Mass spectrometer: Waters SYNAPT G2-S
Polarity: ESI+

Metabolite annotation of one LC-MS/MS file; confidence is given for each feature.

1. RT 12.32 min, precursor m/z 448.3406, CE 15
#1 105.0700/42 C8H9+
#2 107.0860/28 C8H11+
#3 119.0855/36 C9H11+
#4 121.1016/31 C9H13+
#5 131.0860/26 C10H11+
#6 133.1014/30 C10H13+
#7 144.1020/83 C7H14NO2+
#8 145.1021/30 C11H13+
#9 147.1172/30 C11H15+
#10 448.3407/999 C27H46NO4+ (precursor)
-> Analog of FA 20:4 amide of gamma-aminobutyric acid; mass difference +58.0419, +C3H6O. Likely C27H45NO4, observed as [M+H]+. The formula is firmer than the structure.

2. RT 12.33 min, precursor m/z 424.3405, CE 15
#1 105.0700/22 C8H9+
#2 107.0859/17 C8H11+
#3 109.1021/20 C8H13+
#4 119.0862/15 C9H11+
#5 133.1023/17 C10H13+
#6 144.1022/103 C7H14NO2+
#7 161.1324/18 C12H17+
#8 245.2271/20 C18H29+
#9 263.2347/15
#10 424.3407/999 C25H46NO4+ (precursor)
-> Composition C25H46NO4+; not identified further.

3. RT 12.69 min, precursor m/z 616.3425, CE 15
#1 122.0604/92 C7H8NO+
#2 140.0706/75 C7H10NO2+
#3 188.0915/224 C8H14NO4+
#4 220.0367/66 C7H11NO5P+
#5 313.2731/999 C19H37O3+
#6 314.2762/191
#7 514.2908/219
#8 515.2924/64
#9 532.3011/315
#10 533.3045/98
-> Ion C27H55NO12P+, likely [M+H]+ of C27H54NO12P; structure open.
Structure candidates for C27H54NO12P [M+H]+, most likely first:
41% CCCCCCCCCCCCCCCC(=O)OCC(O)COP(=O)(O)OCCNCC1(O)OCC(O)C(O)C1O
13% CCCCCCCCCCCCCCCC(=O)OC(CO)COP(=O)(O)OCCNCC1(O)OCC(O)C(O)C1O
46% not listed

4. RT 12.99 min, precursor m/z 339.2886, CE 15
#1 105.0701/47 C8H9+
#2 107.0849/94 C8H11+
#3 109.1011/93 C8H13+
#4 121.1012/215 C9H13+
#5 125.0979/40
#6 135.1171/179 C10H15+
#7 136.1196/33
#8 145.0614/41
#9 149.1306/84
#10 339.2880/999 C21H39O3+ (precursor)
-> Composition C21H39O3+; not identified further.
Structure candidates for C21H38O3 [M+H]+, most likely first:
8% Glycidyl oleate, CCCCCCCCC=CCCCCCCCC(=O)OCC1CO1
92% not listed

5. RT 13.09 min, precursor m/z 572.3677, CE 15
#1 104.1058/344
#2 106.0499/164 C3H8NO3+
#3 117.0694/211 C9H9+
#4 119.0856/182 C9H11+
#5 131.0855/270 C10H11+
#6 184.0727/999 C5H15NO4P+
#7 386.2730/575
#8 387.2803/286
#9 387.2931/205 C28H37N+•
#10 572.3755/218 C30H55NO7P+ (precursor)
-> Fragments are those of a lysophosphatidylcholine. Mass fits LPC 22:4, C30H54NO7P, as [M+H]+.

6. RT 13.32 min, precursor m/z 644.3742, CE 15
#1 122.0604/90 C7H8NO+
#2 140.0706/74 C7H10NO2+
#3 188.0918/228 C8H14NO4+
#4 220.0364/71 C7H11NO5P+
#5 341.3043/999 C21H41O3+
#6 342.3076/229
#7 542.3217/199
#8 543.3250/61
#9 560.3320/305
#10 561.3349/90
-> Ion C29H59NO12P+, likely [M+H]+ of C29H58NO12P; structure open. Likely class: Glycerophospholipids.
Structure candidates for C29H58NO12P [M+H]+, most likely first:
32% CCCCCCCCCCCCCCCCCC(=O)OCC(O)COP(=O)(O)OCCNCC1(O)OCC(O)C(O)C1O
17% CCCCCCCCCCCCCCCCCC(=O)OC(CO)COP(=O)(O)OCCNCC1(O)OCC(O)C(O)C1O
51% not listed

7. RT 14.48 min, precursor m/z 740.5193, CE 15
#1 184.0734/175 C5H15NO4P+
#2 313.2729/365 C19H37O3+
#3 314.2760/87
#4 599.5004/999 C39H67O4+
#5 600.5040/424
#6 601.5075/94
-> Composition C41H75NO8P+; not identified further.

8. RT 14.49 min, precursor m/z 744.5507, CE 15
#1 125.0001/82 C2H6O4P+
#2 184.0735/999 C5H15NO4P+
#3 185.0760/46
#4 744.5492/126 C41H79NO8P+ (precursor)
-> Ion C41H79NO8P+, likely [M+H]+ of C41H78NO8P; structure open. Likely class: Glycerophospholipids.

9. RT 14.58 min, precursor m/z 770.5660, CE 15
#1 124.9999/63 C2H6O4P+
#2 184.0737/999 C5H15NO4P+
#3 770.5654/142 C43H81NO8P+ (precursor)
-> Ion C43H81NO8P+, likely [M+H]+ of C43H80NO8P; structure open.

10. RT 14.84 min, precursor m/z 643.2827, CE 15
#1 176.9942/49
#2 203.0518/42 C6H12NaO6+
#3 265.0081/167 C6H11NaO8P+
#4 283.0183/430 C6H13NaO9P+
#5 401.2654/94
#6 463.2208/634 C23H37NaO6P+
#7 464.2229/160
#8 481.2224/48
#9 481.2323/105 C23H39NaO7P+
#10 643.2831/999 C29H49NaO12P+ (precursor)
-> [M+Na]+ of LPI 20:4, C29H49O12P.

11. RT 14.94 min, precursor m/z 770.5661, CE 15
#1 124.9993/91 C2H6O4P+
#2 184.0733/999 C5H15NO4P+
#3 185.0754/50
#4 647.5000/109 C36H72O7P+
#5 770.5669/151 C43H81NO8P+ (precursor)
-> Composition C43H81NO8P+; not identified further.

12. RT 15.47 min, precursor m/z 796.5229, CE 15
#1 162.9559/29 C2H5KO4P+
#2 184.0729/82
#3 575.5004/52 C37H67O4+
#4 613.4563/38
#5 737.4490/631 C39H71KO8P+ (loss of C3H9N)
#6 738.4515/286
#7 739.4546/142
#8 796.5222/999 C42H80KNO8P+ (precursor)
-> [M+K]+ of PC 34:2, C42H80NO8P. Another ion of the same compound would help confirm this.
